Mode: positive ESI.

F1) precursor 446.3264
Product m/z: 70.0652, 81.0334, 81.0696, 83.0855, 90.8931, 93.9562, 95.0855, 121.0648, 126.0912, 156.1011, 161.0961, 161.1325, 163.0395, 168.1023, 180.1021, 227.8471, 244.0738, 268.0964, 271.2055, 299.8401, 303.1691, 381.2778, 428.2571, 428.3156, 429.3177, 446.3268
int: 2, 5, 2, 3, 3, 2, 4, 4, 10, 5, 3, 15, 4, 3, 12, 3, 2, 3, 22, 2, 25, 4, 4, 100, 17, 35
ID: Main product ions: 428.3156 C27H42NO3+, 271.2055 C19H27O+, 180.1021 C10H14NO2+, 161.1325 C12H17+, 156.1011 C8H14NO2+, 126.0912 C7H12NO+. The ion is C27H44NO4+. Class: Steroids and steroid derivatives. (p = 0.97). Observed at 4.2 min.

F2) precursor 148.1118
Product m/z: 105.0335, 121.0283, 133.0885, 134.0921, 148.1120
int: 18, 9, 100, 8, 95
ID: The ion is C10H14N+. (p = 0.99). Observed at 4.3 min.

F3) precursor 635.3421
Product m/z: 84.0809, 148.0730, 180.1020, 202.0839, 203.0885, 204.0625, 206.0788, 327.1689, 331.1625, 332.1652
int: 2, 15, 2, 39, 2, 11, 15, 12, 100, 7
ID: No annotation. Observed at 4.3 min.

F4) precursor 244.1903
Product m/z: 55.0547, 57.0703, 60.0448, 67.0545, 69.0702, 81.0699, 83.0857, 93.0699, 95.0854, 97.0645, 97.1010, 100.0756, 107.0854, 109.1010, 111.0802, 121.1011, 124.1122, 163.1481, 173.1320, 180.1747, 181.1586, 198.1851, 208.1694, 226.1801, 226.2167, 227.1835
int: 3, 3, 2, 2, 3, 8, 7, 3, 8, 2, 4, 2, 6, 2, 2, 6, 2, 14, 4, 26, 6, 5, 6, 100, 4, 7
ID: Fragments: 226.1801 C13H24NO2+, 180.1747 C12H22N+, 163.1481 C12H19+, 95.0854 C7H11+, 83.0857 C6H11+, 81.0699 C6H9+. Ion C13H26NO3+, likely [M+H]+ of C13H25NO3; structure open. (p = 0.99). Observed at 4.4 min.
Ranked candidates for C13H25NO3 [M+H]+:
13-amino-13-oxotridecanoic acid, NC(=O)CCCCCCCCCCCC(=O)O (in silico) (21%)
none of these (79%)

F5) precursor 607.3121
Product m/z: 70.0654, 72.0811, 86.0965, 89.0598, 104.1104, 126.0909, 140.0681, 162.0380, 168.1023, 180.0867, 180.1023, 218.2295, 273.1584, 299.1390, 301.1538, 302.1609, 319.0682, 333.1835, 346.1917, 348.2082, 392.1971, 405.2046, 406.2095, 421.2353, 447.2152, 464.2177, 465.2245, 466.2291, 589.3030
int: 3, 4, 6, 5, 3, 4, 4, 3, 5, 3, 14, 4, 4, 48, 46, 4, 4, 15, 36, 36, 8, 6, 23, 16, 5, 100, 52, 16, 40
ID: Fragment formulas: 589.3030 C33H41N4O6+, 464.2177 C26H30N3O5+, 348.2082 C22H26N3O+, 346.1917 C22H24N3O+, 301.1538 C17H21N2O3+, 299.1390 C17H19N2O3+. Ion C33H43N4O7+, likely [M+H]+ of C33H42N4O7; structure open. (p = 0.91). Observed at 4.4 min.

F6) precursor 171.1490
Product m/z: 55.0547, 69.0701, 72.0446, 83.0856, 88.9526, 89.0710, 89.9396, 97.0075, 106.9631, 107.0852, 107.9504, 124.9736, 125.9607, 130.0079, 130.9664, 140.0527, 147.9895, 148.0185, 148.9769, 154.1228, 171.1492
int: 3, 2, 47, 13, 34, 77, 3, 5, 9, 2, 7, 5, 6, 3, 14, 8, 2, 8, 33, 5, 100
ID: Peaks explained: 89.0710 C3H9N2O+, 72.0446 C3H6NO+. The ion is C9H19N2O+. (p = 0.96). Observed at 4.4 min.
Ranked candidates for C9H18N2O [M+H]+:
3-Cyclohexyl-1,1-dimethylurea, CN(C)C(=O)NC1CCCCC1 (37%)
none of these (63%)

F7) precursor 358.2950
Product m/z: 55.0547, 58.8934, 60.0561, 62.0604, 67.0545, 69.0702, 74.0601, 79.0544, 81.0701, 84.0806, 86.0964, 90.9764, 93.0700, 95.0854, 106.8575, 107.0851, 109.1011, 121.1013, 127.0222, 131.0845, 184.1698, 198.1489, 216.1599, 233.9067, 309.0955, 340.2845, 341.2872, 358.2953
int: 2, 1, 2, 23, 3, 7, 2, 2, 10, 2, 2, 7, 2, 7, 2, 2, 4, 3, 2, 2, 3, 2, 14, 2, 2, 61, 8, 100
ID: Assigned ions: 340.2845 C20H38NO3+, 216.1599 C11H22NO3+, 95.0854 C7H11+, 81.0701 C6H9+, 69.0702 C5H9+, 62.0604 C2H8NO+. The ion is C20H40NO4+. (p = 1.00). Observed at 4.4 min.

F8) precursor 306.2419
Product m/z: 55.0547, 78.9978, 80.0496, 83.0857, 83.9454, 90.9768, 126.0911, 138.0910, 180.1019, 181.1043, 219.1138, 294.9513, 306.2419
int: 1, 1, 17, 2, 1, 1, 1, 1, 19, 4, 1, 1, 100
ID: Main product ions: 180.1019 C10H14NO2+, 83.0857 C6H11+, 80.0496 C5H6N+. The ion is C19H32NO2+. (p = 1.00). Observed at 4.4 min.
Ranked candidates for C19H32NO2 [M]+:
14-pyridin-1-ium-1-yltetradecanoic acid, O=C(O)CCCCCCCCCCCCC[n+]1ccccc1 (27%)
none of these (73%)

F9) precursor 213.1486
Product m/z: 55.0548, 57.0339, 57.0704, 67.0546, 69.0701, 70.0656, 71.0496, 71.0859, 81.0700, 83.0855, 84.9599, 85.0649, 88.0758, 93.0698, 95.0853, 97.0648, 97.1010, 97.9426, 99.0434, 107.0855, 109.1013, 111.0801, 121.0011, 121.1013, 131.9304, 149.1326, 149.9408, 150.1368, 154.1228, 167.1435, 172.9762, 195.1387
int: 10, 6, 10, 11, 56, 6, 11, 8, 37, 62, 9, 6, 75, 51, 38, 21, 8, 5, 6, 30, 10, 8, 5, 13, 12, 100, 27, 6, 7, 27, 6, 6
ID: Fragment formulas: 149.1326 C11H17+, 83.0855 C6H11+, 69.0701 C5H9+. The ion is C12H21O3+. (p = 1.00). Observed at 4.4 min.

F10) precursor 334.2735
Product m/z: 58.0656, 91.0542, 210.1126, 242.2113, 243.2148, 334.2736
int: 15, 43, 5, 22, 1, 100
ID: Fragment formulas: 242.2113 C14H28NO2+, 91.0542 C7H7+, 58.0656 C3H8N+. Ion C21H36NO2+, likely [M]+ of C21H36NO2; structure open. Class: Benzene and substituted derivatives. (p = 0.98). Observed at 4.5 min.
Ranked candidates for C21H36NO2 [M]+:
C[N+](C)(CCCCCCCCCCCC(=O)O)Cc1ccccc1 (in silico) (20%)
none of these (80%)

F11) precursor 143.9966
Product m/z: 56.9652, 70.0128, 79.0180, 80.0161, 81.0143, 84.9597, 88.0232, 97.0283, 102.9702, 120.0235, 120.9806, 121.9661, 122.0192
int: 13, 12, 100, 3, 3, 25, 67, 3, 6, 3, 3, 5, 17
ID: Unknown. Observed at 4.5 min.

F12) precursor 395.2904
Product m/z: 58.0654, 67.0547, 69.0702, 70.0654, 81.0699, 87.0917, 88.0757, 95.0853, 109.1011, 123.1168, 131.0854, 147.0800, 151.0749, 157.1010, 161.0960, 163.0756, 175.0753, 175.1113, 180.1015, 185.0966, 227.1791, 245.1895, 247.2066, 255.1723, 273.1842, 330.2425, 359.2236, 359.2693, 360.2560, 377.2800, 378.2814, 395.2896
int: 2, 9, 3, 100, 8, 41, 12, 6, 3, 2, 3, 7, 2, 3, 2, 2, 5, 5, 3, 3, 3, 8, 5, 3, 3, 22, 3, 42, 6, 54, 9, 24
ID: Assigned ions: 377.2800 C22H37N2O3+, 359.2693 C22H35N2O2+, 87.0917 C4H11N2+, 70.0654 C4H8N+. Ion C22H39N2O4+, likely [M+H]+ of C22H38N2O4; structure open. (p = 0.84). Observed at 4.5 min.

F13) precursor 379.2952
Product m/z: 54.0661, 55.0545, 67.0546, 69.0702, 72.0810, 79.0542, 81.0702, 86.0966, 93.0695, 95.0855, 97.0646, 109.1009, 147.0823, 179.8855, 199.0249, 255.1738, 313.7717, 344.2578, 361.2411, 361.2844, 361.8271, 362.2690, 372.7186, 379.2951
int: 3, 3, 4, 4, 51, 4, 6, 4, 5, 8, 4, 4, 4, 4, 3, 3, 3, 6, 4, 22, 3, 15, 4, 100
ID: Main product ions: 362.2690 C22H36NO3+, 361.2844 C22H37N2O2+, 72.0810 C4H10N+. Ion C22H39N2O3+, likely [M+H]+ of C22H38N2O3; structure open. (p = 0.79). Observed at 4.5 min.

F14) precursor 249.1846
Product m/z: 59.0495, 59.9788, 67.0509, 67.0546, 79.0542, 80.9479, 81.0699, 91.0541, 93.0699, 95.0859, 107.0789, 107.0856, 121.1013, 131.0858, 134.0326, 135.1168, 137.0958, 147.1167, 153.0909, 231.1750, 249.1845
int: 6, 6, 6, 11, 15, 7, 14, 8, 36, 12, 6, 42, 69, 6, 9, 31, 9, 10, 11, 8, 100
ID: Peaks explained: 121.1013 C9H13+, 107.0856 C8H11+, 93.0699 C7H9+. The ion is C16H25O2+. (p = 1.00). Observed at 4.5 min.

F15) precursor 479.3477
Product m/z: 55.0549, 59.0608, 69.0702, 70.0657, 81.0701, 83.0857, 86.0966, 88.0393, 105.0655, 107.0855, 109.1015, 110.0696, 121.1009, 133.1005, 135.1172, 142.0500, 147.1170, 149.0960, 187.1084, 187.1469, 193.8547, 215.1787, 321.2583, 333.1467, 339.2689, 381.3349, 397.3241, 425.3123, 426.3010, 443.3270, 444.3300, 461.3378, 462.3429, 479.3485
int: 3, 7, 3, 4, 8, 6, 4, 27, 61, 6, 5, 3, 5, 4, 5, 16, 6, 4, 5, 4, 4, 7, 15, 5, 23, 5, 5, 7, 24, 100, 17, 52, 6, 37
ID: Peaks explained: 461.3378 C27H45N2O4+, 443.3270 C27H43N2O3+, 105.0655 C3H9N2O2+. Ion C27H47N2O5+, likely [M+H]+ of C27H46N2O5; structure open. (p = 0.79). Observed at 4.5 min.

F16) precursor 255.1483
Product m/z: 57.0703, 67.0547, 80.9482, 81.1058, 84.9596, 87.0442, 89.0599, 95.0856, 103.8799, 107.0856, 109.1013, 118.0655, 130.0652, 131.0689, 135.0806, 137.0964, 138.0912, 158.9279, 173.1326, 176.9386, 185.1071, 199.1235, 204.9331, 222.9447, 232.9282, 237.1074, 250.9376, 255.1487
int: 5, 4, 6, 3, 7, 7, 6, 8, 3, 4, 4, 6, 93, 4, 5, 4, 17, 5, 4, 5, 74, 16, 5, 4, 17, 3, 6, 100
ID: Assigned ions: 199.1235 C13H15N2+, 185.1071 C12H13N2+, 138.0912 C8H12NO+, 130.0652 C9H8N+. The ion is C16H19N2O+. Class: Indoles and derivatives. (p = 0.99). Observed at 4.5 min.

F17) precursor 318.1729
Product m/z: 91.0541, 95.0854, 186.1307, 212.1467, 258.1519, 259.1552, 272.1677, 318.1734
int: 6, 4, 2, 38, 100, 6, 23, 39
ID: Fragments: 272.1677 C14H26NO2S+, 258.1519 C13H24NO2S+, 212.1467 C12H22NS+. Ion C15H28NO4S+, likely [M+H]+ of C15H27NO4S; structure open. (p = 0.82). Observed at 4.5 min.

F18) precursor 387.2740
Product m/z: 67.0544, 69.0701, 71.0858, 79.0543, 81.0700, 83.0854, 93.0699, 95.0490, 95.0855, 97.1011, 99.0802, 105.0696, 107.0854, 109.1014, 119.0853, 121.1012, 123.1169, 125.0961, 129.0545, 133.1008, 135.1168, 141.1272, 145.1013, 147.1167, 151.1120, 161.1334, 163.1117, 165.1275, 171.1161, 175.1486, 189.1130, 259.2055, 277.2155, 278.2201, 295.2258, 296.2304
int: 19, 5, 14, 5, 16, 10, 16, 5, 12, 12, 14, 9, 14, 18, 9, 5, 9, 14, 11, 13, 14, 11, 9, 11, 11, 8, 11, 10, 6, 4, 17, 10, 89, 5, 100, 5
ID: Fragment formulas: 295.2258 C18H31O3+, 277.2155 C18H29O2+. Ion C21H39O6+, likely [M+H]+ of C21H38O6; structure open. (p = 0.94). Observed at 4.6 min.

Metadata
Source: Homo sapiens
Mass spectrometer: Q Exactive
Study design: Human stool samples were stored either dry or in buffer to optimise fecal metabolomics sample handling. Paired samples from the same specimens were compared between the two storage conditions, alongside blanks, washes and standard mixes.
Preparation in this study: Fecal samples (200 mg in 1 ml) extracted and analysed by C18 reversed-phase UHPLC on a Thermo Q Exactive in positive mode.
Run details: material: stool; method: C18 RP UHPLC positive, Q Exactive; treatment: stored in buffer
Study: Neurogerm Core buffer-stored samples.
